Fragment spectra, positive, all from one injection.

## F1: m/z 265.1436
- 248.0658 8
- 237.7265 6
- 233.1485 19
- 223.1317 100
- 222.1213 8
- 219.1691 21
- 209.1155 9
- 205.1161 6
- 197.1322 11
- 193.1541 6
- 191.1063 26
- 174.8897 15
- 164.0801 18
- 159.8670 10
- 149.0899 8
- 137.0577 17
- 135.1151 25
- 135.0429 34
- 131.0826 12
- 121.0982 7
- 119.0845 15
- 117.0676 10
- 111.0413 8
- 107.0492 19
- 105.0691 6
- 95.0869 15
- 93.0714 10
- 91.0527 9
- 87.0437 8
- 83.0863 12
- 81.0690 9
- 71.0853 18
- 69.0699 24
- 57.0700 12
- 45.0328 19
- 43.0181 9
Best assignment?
The ion is C15H21O4+. (p = 0.99). Elutes at 10.4 min.
Peak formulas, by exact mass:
43.0181: C2H3O+
45.0328: C2H5O+
57.0700: C4H9+
69.0699: C5H9+
71.0853: C5H11+
81.0690: C6H9+
83.0863: C6H11+
87.0437: C4H7O2+
105.0691: C8H9+
107.0492: C7H7O+
119.0845: C9H11+
135.0429: C8H7O2+
191.1063: C12H15O2+
223.1317: C13H19O3+

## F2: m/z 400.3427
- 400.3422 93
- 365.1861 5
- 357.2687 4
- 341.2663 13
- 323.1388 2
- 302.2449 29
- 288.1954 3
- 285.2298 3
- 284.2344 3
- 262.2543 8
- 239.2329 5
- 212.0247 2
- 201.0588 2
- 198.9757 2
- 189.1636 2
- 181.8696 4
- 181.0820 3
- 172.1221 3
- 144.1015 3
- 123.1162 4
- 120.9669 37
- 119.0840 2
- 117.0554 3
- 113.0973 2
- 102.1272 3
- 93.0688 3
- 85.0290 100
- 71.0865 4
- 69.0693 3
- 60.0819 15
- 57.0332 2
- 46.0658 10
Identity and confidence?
CAR 16:0, C23H45NO4, [M+H]+; acylcarnitine by its class-specific fragments. Elutes at 10.5 min.
Peak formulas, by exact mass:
46.0658: C2H8N+
85.0290: C4H5O2+
400.3422: C23H46NO4+ precursor

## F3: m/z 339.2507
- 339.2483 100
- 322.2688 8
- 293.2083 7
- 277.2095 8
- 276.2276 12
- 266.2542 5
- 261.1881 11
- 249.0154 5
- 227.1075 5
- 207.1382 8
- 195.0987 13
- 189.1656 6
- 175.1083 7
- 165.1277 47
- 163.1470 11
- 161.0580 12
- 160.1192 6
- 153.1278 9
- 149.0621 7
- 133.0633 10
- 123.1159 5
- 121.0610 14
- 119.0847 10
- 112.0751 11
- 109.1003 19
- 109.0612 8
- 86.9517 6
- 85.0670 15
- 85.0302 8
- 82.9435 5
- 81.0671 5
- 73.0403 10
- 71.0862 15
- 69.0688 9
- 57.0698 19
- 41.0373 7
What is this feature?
The ion is C18H36NaO4+. This ion alone may not settle the call. (p = 0.90). Elutes at 10.6 min.
Peak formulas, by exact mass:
57.0698: C4H9+
69.0688: C5H9+
71.0862: C5H11+
109.1003: C8H13+
119.0847: C9H11+
123.1159: C9H15+
153.1278: C10H17O+
163.1470: C12H19+
165.1277: C11H17O+
195.0987: C9H16NaO3+
293.2083: C16H30NaO3+
339.2483: C18H36NaO4+ precursor

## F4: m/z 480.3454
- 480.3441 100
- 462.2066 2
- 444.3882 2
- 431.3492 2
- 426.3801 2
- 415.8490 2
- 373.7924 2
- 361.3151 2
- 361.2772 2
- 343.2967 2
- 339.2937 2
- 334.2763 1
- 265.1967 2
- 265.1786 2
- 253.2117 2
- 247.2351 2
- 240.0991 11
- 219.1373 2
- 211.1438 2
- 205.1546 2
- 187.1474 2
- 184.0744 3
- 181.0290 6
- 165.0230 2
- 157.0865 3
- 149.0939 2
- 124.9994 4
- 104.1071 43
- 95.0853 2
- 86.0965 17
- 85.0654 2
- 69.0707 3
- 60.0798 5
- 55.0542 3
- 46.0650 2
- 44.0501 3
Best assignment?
Tentative: LPC O-16:1 (C24H50NO6P, [M+H]+). Elutes at 11.6 min.
Peak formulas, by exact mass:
60.0798: C3H10N+
69.0707: C5H9+
86.0965: C5H12N+
104.1071: C5H14NO+
124.9994: C2H6O4P+
240.0991: C8H19NO5P+
480.3441: C24H51NO6P+ precursor

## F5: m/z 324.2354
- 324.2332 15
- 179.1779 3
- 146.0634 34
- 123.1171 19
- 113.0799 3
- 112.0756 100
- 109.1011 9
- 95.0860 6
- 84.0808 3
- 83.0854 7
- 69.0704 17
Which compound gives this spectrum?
Tentative composition C19H34NOS+. (p = 0.51). Elutes at 12.0 min.
Peak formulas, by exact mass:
69.0704: C5H9+
83.0854: C6H11+
95.0860: C7H11+
109.1011: C8H13+
112.0756: C6H10NO+
123.1171: C9H15+
146.0634: C6H12NOS+
324.2332: C19H34NOS+ precursor

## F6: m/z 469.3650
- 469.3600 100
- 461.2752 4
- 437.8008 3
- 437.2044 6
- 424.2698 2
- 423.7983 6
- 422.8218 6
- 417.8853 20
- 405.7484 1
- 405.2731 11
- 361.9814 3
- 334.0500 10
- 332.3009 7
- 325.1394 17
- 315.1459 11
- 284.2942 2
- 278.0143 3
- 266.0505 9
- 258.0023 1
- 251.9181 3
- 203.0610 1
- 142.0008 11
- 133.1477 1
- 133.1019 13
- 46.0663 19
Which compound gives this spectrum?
Unknown. Elutes at 13.0 min.

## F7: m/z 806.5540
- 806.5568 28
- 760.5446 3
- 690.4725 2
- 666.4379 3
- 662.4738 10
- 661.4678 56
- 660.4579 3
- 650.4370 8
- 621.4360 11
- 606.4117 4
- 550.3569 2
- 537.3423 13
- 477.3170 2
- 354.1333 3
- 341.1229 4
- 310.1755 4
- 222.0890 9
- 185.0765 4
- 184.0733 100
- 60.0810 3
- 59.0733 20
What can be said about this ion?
Unknown. Elutes at 13.1 min.

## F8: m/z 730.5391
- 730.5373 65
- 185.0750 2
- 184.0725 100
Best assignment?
The ion is C40H77NO8P+. Class: Glycerophospholipids. (p = 0.99). Elutes at 13.3 min.
Peak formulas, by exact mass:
184.0725: C5H15NO4P+
730.5373: C40H77NO8P+ precursor

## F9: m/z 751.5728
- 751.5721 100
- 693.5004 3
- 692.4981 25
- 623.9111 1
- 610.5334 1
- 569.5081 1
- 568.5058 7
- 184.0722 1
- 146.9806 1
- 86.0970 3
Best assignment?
Lipid SM 36:2;O2 (C41H81N2O6P, [M+Na]+); chains and positions are not fixed. (p = 0.97). Elutes at 13.6 min.
Peak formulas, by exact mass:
86.0970: C5H12N+
692.4981: C38H72NNaO6P+
751.5721: C41H81N2NaO6P+ precursor

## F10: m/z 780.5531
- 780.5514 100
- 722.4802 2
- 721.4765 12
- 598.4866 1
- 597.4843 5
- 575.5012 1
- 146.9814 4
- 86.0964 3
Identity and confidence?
The ion is C42H80NNaO8P+. (p = 0.98). Elutes at 13.9 min.
Peak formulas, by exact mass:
86.0964: C5H12N+
146.9814: C2H5NaO4P+
721.4765: C39H71NaO8P+
780.5514: C42H80NNaO8P+ precursor

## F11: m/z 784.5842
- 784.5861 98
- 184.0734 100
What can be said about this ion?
Likely formula C44H82NO8P ([M+H]+, ion C44H83NO8P+). Class: Glycerophospholipids. (p = 0.94). Elutes at 13.9 min.
Peak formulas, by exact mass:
184.0734: C5H15NO4P+
784.5861: C44H83NO8P+ precursor

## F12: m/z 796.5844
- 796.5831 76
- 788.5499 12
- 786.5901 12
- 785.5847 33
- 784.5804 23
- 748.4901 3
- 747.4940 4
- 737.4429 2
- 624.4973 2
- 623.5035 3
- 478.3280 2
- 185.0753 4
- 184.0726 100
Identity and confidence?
Precursor ion composition C45H83NO8P+; no structure assigned. Elutes at 14.0 min.
Peak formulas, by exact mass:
184.0726: C5H15NO4P+
796.5831: C45H83NO8P+ precursor

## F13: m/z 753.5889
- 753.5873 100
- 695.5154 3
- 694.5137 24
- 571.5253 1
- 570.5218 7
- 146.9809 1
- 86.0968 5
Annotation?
Lipid SM 36:1;O2 (C41H83N2O6P, [M+Na]+); chains and positions are not fixed. (p = 0.96). Elutes at 14.1 min.
Peak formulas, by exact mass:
86.0968: C5H12N+
146.9809: C2H5NaO4P+
694.5137: C38H74NNaO6P+
753.5873: C41H83N2NaO6P+ precursor

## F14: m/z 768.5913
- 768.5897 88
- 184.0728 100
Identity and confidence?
Lipid PC O-36:4 (C44H82NO7P, [M+H]+); chains and positions are not fixed. (p = 0.93). Elutes at 14.3 min.
Peak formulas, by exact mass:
184.0728: C5H15NO4P+
768.5897: C44H83NO7P+ precursor

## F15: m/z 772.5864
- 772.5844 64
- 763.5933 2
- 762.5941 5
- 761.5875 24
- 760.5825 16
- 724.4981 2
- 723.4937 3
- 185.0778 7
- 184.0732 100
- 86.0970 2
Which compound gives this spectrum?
The ion is C43H83NO8P+. (p = 1.00). Elutes at 14.3 min.
Peak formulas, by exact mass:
184.0732: C5H15NO4P+
772.5844: C43H83NO8P+ precursor

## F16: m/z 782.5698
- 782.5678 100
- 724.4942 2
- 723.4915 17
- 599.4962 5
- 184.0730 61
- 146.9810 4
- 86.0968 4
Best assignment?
The ion is C42H82NNaO8P+. (p = 0.97). Elutes at 14.4 min.
Peak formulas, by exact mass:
86.0968: C5H12N+
146.9810: C2H5NaO4P+
723.4915: C39H73NaO8P+
782.5678: C42H82NNaO8P+ precursor

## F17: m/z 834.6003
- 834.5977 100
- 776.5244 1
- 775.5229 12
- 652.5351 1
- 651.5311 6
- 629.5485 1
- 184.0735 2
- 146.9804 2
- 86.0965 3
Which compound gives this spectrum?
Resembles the [M+Na]+ spectrum of PC 36:2 (m/z 808.5827); the precursor differs by +C2H2. Likely C46H86NO8P, observed as [M+Na]+. Most simply C2H2 more (two carbons and a double bond), position undetermined. Elutes at 15.0 min.
Peak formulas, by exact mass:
86.0965: C5H12N+
775.5229: C43H77NaO8P+
834.5977: C46H86NNaO8P+ precursor

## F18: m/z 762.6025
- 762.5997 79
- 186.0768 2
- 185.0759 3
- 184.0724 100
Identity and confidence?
phosphatidylcholine; PC 34:0; C42H84NO8P; [M+H]+. Sum composition; the individual chains are not resolved. Elutes at 15.1 min.
Peak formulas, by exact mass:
184.0724: C5H15NO4P+
762.5997: C42H85NO8P+ precursor

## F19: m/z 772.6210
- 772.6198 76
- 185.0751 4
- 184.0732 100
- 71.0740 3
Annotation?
[M+H]+ of PC O-36:2, C44H86NO7P (rule-based lipid annotation). Elutes at 15.3 min.
Peak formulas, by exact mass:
184.0732: C5H15NO4P+
772.6198: C44H87NO7P+ precursor

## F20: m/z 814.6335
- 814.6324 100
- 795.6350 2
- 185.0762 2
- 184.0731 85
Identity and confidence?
Likely formula C46H88NO8P ([M+H]+, ion C46H89NO8P+). (p = 1.00). Elutes at 15.5 min.
Peak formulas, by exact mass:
184.0731: C5H15NO4P+
814.6324: C46H89NO8P+ precursor

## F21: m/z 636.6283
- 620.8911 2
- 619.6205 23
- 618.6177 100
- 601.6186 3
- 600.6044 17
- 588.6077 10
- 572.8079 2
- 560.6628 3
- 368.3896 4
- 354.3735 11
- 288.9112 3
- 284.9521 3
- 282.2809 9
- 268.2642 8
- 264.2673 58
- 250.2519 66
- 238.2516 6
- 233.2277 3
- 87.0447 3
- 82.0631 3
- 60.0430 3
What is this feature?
ceramide; Cer 41:1;O2; C41H81NO3; [M+H]+. Elutes at 17.3 min.
Peak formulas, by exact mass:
238.2516: C16H32N+
250.2519: C17H32N+
264.2673: C18H34N+
268.2642: C17H34NO+
354.3735: C23H48NO+
368.3896: C24H50NO+
588.6077: C40H78NO+
600.6044: C41H78NO+
618.6177: C41H80NO2+

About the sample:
Sample origin: Homo sapiens
Mass spectrometer: 6545 Q-TOF LC/MS
Dose: 5 uL injection
Method: reversed-phase LC
Project: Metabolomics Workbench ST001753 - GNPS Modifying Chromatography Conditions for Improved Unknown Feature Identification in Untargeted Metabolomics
